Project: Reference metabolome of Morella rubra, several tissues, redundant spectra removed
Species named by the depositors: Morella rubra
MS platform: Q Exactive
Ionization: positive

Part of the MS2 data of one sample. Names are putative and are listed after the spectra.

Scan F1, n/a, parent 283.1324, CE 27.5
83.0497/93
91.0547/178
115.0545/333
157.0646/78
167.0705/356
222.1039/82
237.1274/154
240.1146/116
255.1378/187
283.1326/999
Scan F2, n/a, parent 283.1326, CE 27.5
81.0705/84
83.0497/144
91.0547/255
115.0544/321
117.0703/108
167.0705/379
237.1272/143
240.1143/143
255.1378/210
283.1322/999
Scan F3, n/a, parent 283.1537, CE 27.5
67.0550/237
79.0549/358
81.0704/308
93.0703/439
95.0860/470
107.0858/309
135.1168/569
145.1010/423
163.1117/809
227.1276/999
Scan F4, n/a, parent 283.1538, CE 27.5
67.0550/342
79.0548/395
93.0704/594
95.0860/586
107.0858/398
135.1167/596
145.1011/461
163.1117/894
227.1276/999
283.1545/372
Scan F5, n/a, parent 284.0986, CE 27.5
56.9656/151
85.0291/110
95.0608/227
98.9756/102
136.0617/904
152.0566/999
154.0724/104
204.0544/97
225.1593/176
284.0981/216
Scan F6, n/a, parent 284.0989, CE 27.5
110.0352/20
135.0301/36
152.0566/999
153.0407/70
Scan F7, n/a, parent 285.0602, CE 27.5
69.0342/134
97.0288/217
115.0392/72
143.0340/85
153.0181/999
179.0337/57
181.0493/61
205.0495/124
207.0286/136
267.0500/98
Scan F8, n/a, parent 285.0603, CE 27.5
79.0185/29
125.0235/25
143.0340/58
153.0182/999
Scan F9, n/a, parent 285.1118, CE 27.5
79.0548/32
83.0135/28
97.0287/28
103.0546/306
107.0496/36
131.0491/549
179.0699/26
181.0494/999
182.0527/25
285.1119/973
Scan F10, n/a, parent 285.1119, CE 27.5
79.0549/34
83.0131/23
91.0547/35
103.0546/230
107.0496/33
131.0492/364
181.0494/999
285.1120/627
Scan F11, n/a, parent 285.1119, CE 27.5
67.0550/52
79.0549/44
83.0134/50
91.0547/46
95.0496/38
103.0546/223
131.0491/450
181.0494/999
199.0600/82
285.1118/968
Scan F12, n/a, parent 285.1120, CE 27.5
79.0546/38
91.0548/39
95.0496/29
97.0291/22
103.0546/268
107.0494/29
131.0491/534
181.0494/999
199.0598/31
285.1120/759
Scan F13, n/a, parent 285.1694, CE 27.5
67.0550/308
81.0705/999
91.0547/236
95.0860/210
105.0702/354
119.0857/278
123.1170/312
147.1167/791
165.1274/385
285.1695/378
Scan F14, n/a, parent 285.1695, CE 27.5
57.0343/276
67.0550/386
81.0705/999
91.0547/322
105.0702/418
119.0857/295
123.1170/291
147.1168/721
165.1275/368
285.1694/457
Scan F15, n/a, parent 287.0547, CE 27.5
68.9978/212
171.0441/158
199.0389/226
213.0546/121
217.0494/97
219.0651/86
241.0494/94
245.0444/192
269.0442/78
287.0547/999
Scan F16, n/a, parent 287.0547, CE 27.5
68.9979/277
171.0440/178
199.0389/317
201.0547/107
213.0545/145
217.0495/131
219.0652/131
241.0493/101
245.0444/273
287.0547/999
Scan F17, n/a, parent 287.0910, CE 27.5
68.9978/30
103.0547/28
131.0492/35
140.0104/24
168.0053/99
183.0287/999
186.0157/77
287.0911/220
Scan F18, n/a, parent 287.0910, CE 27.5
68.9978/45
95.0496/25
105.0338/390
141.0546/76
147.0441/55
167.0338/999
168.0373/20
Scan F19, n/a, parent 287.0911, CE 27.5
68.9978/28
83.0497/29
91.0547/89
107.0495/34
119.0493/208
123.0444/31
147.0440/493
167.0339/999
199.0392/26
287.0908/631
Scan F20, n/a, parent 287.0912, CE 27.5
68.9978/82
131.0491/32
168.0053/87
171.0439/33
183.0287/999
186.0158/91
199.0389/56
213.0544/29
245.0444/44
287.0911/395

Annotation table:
F1 (283.1324): Ion formula C18H19O3+; adduct and structure open.
Peaks: 283.1326 C18H19O3+ precursor; 255.1378 C17H19O2+ loss of CO; 240.1146 C16H16O2+•; 237.1274 C17H17O+ loss of CH2O2; 222.1039 C16H14O+•; 167.0705 C9H11O3+; 157.0646 C11H9O+; 115.0545 C9H7+; 91.0547 C7H7+; 83.0497 C5H7O+
F2 (283.1326): Ion formula C18H19O3+; adduct and structure open.
Peaks: 283.1322 C18H19O3+ precursor; 255.1378 C17H19O2+ loss of CO; 240.1143 C16H16O2+•; 237.1272 C17H17O+ loss of CH2O2; 167.0705 C9H11O3+; 117.0703 C9H9+; 115.0544 C9H7+; 91.0547 C7H7+; 83.0497 C5H7O+; 81.0705 C6H9+
F3 (283.1537): C15H23O5+; most likely C15H22O5 as [M+H]+. No structure assigned. (p = 0.81).
Peaks: 227.1276 C12H19O4+ loss of C3H4O; 163.1117 C11H15O+; 145.1010 C11H13+; 135.1168 C10H15+; 107.0858 C8H11+; 95.0860 C7H11+; 93.0703 C7H9+; 81.0704 C6H9+; 79.0549 C6H7+; 67.0550 C5H7+
F4 (283.1538): C15H23O5+; most likely C15H22O5 as [M+H]+. No structure assigned.
Peaks: 283.1545 C15H23O5+ precursor; 227.1276 C12H19O4+ loss of C3H4O; 163.1117 C11H15O+; 145.1011 C11H13+; 135.1167 C10H15+; 107.0858 C8H11+; 95.0860 C7H11+; 93.0704 C7H9+; 79.0548 C6H7+; 67.0550 C5H7+
F5 (284.0986): Ion formula C10H14N5O5+; adduct and structure open. (p = 0.99).
Peaks: 284.0981 C10H14N5O5+ precursor; 154.0724 C5H8N5O+; 152.0566 C5H6N5O+; 136.0617 C5H6N5+; 95.0608 C5H7N2+; 85.0291 C4H5O2+
F6 (284.0989): C10H14N5O5+; most likely C10H13N5O5 as [M+H]+. No structure assigned. Likely class: Purine nucleosides.
Peaks: 153.0407 C5H5N4O2+; 152.0566 C5H6N5O+
Ranked candidates for C10H13N5O5 [M+H]+: 0.43 Guanosine, Nc1nc2c(ncn2C2OC(CO)C(O)C2O)c(=O)[nH]1; 0.57 none of these
F7 (285.0602): Ion formula C12H13O8+; adduct and structure open. (p = 1.00).
Peaks: 267.0500 C12H11O7+ loss of H2O; 207.0286 C10H7O5+ loss of C2H6O3; 205.0495 C11H9O4+ loss of CH4O4; 181.0493 C9H9O4+; 179.0337 C9H7O4+; 153.0181 C7H5O4+; 143.0340 C6H7O4+; 115.0392 C5H7O3+; 97.0288 C5H5O2+; 69.0342 C4H5O+
F8 (285.0603): Ion formula probably C12H13O8+.
Peaks: 153.0182 C7H5O4+; 143.0340 C6H7O4+
F9 (285.1118): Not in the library, but it fragments like Pinocembrin (O=C1CC(c2ccccc2)Oc2cc(O)cc(O)c21) offset by +28.0313 = +C2H4. That gives C17H16O4 ([M+H]+).
Peaks: 285.1119 C17H17O4+ precursor; 181.0494 C9H9O4+; 179.0699 C10H11O3+; 131.0491 C9H7O+; 107.0496 C7H7O+; 103.0546 C8H7+; 97.0287 C5H5O2+; 79.0548 C6H7+
F10 (285.1119): C17H17O4+; most likely C17H16O4 as [M+H]+. No structure assigned. Likely class: Flavonoids. (p = 0.98).
Peaks: 285.1120 C17H17O4+ precursor; 181.0494 C9H9O4+; 131.0492 C9H7O+; 103.0546 C8H7+
F11 (285.1119): C17H17O4+; most likely C17H16O4 as [M+H]+. No structure assigned. Likely class: Flavonoids.
Peaks: 285.1118 C17H17O4+ precursor; 181.0494 C9H9O4+; 131.0491 C9H7O+; 103.0546 C8H7+; 91.0547 C7H7+; 83.0134 C4H3O2+; 79.0549 C6H7+; 67.0550 C5H7+
F12 (285.1120): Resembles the [M+H]+ spectrum of Pinocembrin (O=C1CC(c2ccccc2)Oc2cc(O)cc(O)c21, m/z 257.0808); the precursor differs by +C2H4. Likely C17H16O4, observed as [M+H]+.
Peaks: 285.1120 C17H17O4+ precursor; 181.0494 C9H9O4+; 131.0491 C9H7O+; 107.0494 C7H7O+; 103.0546 C8H7+; 97.0291 C5H5O2+; 95.0496 C6H7O+; 91.0548 C7H7+; 79.0546 C6H7+
F13 (285.1694): Ion formula C15H25O5+; adduct and structure open. (p = 0.99).
Peaks: 285.1695 C15H25O5+ precursor; 165.1274 C11H17O+; 147.1167 C11H15+; 123.1170 C9H15+; 119.0857 C9H11+; 105.0702 C8H9+; 95.0860 C7H11+; 91.0547 C7H7+; 81.0705 C6H9+; 67.0550 C5H7+
F14 (285.1695): Ion formula C15H25O5+; adduct and structure open.
Peaks: 285.1694 C15H25O5+ precursor; 165.1275 C11H17O+; 147.1168 C11H15+; 123.1170 C9H15+; 119.0857 C9H11+; 105.0702 C8H9+; 91.0547 C7H7+; 81.0705 C6H9+; 67.0550 C5H7+; 57.0343 C3H5O+
F15 (287.0547): Ion formula C15H11O6+; adduct and structure open.
Peaks: 287.0547 C15H11O6+ precursor; 269.0442 C15H9O5+ loss of H2O; 245.0444 C13H9O5+ loss of C2H2O; 241.0494 C14H9O4+ loss of CH2O2; 217.0494 C12H9O4+ loss of C3H2O2; 213.0546 C13H9O3+ loss of C2H2O3; 199.0389 C12H7O3+ loss of C3H4O3; 171.0441 C11H7O2+; 68.9978 C3HO2+
F16 (287.0547): Ion formula C15H11O6+; adduct and structure open. (p = 1.00).
Peaks: 287.0547 C15H11O6+ precursor; 245.0444 C13H9O5+ loss of C2H2O; 241.0493 C14H9O4+ loss of CH2O2; 217.0495 C12H9O4+ loss of C3H2O2; 213.0545 C13H9O3+ loss of C2H2O3; 201.0547 C12H9O3+ loss of C3H2O3; 199.0389 C12H7O3+ loss of C3H4O3; 171.0440 C11H7O2+; 68.9979 C3HO2+
F17 (287.0910): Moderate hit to Dihydrooroxylin A, c1ccc(C2CC(=O)c3c(cc(O)c(OC)c3O)O2)cc1; C16H14O5 as [M+H]+. The formula is firmer than the structure. Belongs to Phenylpropanoids and polyketides > Flavonoids.
Peaks: 287.0911 C16H15O5+ precursor; 183.0287 C8H7O5+; 131.0492 C9H7O+; 103.0547 C8H7+
F18 (287.0910): C16H15O5+; most likely C16H14O5 as [M+H]+. No structure assigned. Likely class: Linear 1,3-diarylpropanoids. (p = 0.99).
Peaks: 167.0338 C8H7O4+; 147.0441 C9H7O2+; 141.0546 C7H9O3+; 105.0338 C7H5O+; 68.9978 C3HO2+
Ranked candidates for C16H14O5 [M+H]+: 0.19 2',4',beta-Trihydroxy-6'-methoxychalcone, COc1cc(O)cc(O)c1C(=O)CC(=O)c1ccccc1; 0.81 none of these
F19 (287.0911): C16H14O5, seen as [M+H]+. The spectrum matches Sakuranetin, COc1cc(O)c2c(c1)OC(c1ccc(O)cc1)CC2=O (MSI level 2). (Phenylpropanoids and polyketides / Flavonoids).
Peaks: 287.0908 C16H15O5+ precursor; 167.0339 C8H7O4+; 147.0440 C9H7O2+; 123.0444 C7H7O2+; 119.0493 C8H7O+; 107.0495 C7H7O+; 91.0547 C7H7+ benzyl/tropylium
F20 (287.0912): C16H14O5, [M+H]+: Dihydrooroxylin A or an isomer (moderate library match). COc1c(O)cc2c(c1O)C(=O)CC(c1ccccc1)O2. Belongs to Flavonoids.
Peaks: 287.0911 C16H15O5+ precursor; 183.0287 C8H7O5+; 131.0491 C9H7O+
